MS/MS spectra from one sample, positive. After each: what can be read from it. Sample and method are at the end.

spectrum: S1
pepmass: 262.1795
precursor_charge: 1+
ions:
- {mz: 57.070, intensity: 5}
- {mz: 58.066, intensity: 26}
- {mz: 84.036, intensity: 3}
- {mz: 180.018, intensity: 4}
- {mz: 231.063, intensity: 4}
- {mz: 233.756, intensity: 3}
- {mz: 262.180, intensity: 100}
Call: Ion formula C16H24NO2+; adduct and structure open. Estimated probability 0.91. Observed at 702 s.
Possible structures for C16H25NO3 [M+H-H2O]+ (probability): Axomadol, COc1cccc(C2(O)CC(O)CCC2CN(C)C)c1: 23%; not listed: 77%

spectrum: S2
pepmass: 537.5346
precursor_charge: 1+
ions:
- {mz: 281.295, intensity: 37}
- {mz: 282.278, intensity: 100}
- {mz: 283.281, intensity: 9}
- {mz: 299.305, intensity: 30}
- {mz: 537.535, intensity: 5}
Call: Ion C34H69N2O2+, likely [M+H]+ of C34H68N2O2; structure open. Likely class: Fatty Acyls. Estimated probability 1.00. Observed at 675 s.
Possible structures for C34H68N2O2 [M+H]+ (probability): N-[2-(hexadecanoylamino)ethyl]hexadecanamide, CCCCCCCCCCCCCCCC(=O)NCCNC(=O)CCCCCCCCCCCCCCC: 62%; not listed: 38%

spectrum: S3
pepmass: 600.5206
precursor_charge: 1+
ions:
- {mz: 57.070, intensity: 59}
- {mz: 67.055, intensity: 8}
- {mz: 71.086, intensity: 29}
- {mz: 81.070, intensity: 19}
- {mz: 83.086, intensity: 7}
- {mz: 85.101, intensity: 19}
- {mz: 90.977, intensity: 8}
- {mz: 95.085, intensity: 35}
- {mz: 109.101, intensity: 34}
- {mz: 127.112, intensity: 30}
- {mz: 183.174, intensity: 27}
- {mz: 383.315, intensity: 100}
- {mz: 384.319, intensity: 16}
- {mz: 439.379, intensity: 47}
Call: triacylglycerol; TG 32:0; C35H66O6; [M+NH4]+. Observed at 713 s.

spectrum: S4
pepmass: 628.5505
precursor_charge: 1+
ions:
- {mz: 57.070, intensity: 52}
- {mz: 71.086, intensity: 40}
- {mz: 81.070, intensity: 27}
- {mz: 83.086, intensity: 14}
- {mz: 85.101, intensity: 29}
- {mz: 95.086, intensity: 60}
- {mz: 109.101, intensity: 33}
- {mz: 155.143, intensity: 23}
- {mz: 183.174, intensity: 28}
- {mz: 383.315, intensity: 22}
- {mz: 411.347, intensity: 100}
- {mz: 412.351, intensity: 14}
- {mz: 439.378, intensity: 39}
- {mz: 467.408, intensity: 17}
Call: [M+NH4]+ of TG 34:0, C37H70O6 (rule-based lipid annotation). Observed at 666 s.

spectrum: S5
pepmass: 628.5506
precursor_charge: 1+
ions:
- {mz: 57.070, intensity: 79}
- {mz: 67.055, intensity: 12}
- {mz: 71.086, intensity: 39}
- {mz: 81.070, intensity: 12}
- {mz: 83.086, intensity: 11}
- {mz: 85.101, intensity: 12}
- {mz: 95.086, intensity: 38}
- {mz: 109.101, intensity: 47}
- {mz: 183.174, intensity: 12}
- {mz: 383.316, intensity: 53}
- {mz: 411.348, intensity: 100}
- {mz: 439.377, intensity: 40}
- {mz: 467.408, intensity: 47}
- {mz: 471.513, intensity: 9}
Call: Level 3: TG 34:0 | C37H70O6 | [M+NH4]+. Observed at 732 s.

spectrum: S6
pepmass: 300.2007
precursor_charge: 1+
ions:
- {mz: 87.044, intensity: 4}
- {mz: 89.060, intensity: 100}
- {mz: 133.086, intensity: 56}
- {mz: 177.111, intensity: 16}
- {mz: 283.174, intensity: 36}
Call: Hexaethylene glycol, OCCOCCOCCOCCOCCOCCO; C12H26O7, [M+NH4]+. No standard was run. Likely class: Organooxygen compounds. Estimated probability 0.95. Observed at 704 s.
Possible structures for C12H26O7 [M+NH4]+ (probability): Hexaethylene glycol, OCCOCCOCCOCCOCCOCCO: 95%; not listed: 5%

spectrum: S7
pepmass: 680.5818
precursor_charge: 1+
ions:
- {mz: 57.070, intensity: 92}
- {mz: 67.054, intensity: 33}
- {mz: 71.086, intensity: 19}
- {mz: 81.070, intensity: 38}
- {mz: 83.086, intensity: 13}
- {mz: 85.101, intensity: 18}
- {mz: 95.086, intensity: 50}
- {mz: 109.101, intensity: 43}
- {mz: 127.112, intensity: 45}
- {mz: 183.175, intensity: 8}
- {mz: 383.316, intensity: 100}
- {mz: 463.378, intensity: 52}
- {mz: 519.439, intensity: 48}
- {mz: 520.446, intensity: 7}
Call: Lipid: TG 38:2 (C41H74O6, [M+NH4]+). Observed at 675 s.

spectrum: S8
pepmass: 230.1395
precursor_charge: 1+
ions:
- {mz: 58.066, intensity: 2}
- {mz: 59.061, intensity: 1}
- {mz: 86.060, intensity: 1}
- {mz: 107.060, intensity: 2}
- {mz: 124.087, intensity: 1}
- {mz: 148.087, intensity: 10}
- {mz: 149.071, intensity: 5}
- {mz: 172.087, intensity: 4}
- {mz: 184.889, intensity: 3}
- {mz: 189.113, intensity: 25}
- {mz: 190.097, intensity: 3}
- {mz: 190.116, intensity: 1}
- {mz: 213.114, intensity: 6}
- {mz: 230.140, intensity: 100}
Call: Ion formula C12H16N5+; adduct and structure open. Estimated probability 0.94. Observed at 707 s.

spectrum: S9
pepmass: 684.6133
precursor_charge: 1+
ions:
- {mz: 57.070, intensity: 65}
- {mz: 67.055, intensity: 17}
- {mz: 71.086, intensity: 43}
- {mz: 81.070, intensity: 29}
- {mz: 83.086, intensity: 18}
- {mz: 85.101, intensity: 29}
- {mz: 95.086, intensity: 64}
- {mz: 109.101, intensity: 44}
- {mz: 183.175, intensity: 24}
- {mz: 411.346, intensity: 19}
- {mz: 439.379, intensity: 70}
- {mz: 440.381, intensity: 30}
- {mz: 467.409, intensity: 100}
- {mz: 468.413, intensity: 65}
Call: [M+NH4]+ of TG 38:0, C41H78O6 (rule-based lipid annotation). Observed at 664 s.

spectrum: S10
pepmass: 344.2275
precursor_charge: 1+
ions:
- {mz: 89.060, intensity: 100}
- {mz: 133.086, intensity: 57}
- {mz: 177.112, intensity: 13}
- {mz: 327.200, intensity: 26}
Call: heptaethylene glycol, OCCOCCOCCOCCOCCOCCOCCO or a close isomer (C14H30O8, [M+NH4]+). Likely class: Organooxygen compounds. Estimated probability 0.98. Observed at 704 s.
Possible structures for C14H30O8 [M+NH4]+ (probability): heptaethylene glycol, OCCOCCOCCOCCOCCOCCOCCO: 48%; not listed: 52%

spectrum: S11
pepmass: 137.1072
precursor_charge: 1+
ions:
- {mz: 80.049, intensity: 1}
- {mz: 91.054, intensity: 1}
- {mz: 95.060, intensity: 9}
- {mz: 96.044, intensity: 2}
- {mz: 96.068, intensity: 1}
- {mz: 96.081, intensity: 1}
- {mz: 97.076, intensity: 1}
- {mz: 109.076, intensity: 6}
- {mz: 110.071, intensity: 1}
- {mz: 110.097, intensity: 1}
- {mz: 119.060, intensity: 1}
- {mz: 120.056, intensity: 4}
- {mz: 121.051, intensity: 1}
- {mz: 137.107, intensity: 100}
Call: Ion formula C8H13N2+; adduct and structure open. Estimated probability 0.98. Observed at 710 s.
Possible structures for C8H12N2 [M+H]+ (probability): 2-ethyl-3,5-dimethylpyrazine, CCc1ncc(C)nc1C: 13%; 2,3,5,6-Tetramethylpyrazine, Cc1nc(C)c(C)nc1C: 6%; 3-Ethyl-2,5-dimethylpyrazine, CCc1nc(C)cnc1C: 6%; 2-Isopropyl-5-methylpyrazine, Cc1cnc(C(C)C)cn1: 4%; 5-Ethyl-2,3-dimethylpyrazine, CCc1cnc(C)c(C)n1: 3%; not listed: 68%

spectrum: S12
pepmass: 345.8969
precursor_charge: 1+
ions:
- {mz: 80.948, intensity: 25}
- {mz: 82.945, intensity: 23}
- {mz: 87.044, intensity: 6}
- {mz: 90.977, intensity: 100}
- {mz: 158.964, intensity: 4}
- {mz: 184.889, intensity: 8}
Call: Unassigned. Observed at 711 s.

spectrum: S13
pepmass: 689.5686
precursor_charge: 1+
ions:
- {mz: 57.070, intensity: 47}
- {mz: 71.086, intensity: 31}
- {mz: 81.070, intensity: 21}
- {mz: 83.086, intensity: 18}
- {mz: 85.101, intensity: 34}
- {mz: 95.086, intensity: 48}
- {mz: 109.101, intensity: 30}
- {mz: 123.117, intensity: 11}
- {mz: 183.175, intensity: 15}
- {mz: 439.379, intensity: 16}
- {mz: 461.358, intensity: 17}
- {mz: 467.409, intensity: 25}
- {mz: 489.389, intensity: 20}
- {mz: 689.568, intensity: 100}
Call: Best ion formula, uncertain: C41H78NaO6+. Observed at 664 s.

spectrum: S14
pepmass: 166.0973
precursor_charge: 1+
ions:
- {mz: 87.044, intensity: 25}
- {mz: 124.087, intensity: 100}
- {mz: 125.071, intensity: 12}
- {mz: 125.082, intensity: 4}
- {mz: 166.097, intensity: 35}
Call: Ion C8H12N3O+, likely [M+H]+ of C8H11N3O; structure open. Estimated probability 0.95. Observed at 679 s.
Possible structures for C8H11N3O [M+H]+ (probability): N-(2,5-dimethylpyrimidin-4-yl)acetamide, CC(=O)Nc1nc(C)ncc1C (in silico): 7%; N-(4,6-dimethylpyrimidin-2-yl)acetamide, CC(=O)Nc1nc(C)cc(C)n1: 5%; not listed: 88%

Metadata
Study organism: Homo sapiens
Instrument: Q Exactive
Study design: Commercial baby formula products were profiled by untargeted LC-MS/MS as part of a food metabolomics project. The design is a small set of different formula products plus a solvent blank, without replicates.
Preparation in this study: Thermo Q Exactive, C18 reversed-phase UHPLC, positive polarity data-dependent LC-MS/MS.
Method: C18 RP-UHPLC, positive mode, Q Exactive
Product: Abbot Pro Advance
Material: baby formula
Title: FOOD Project - Baby Formula
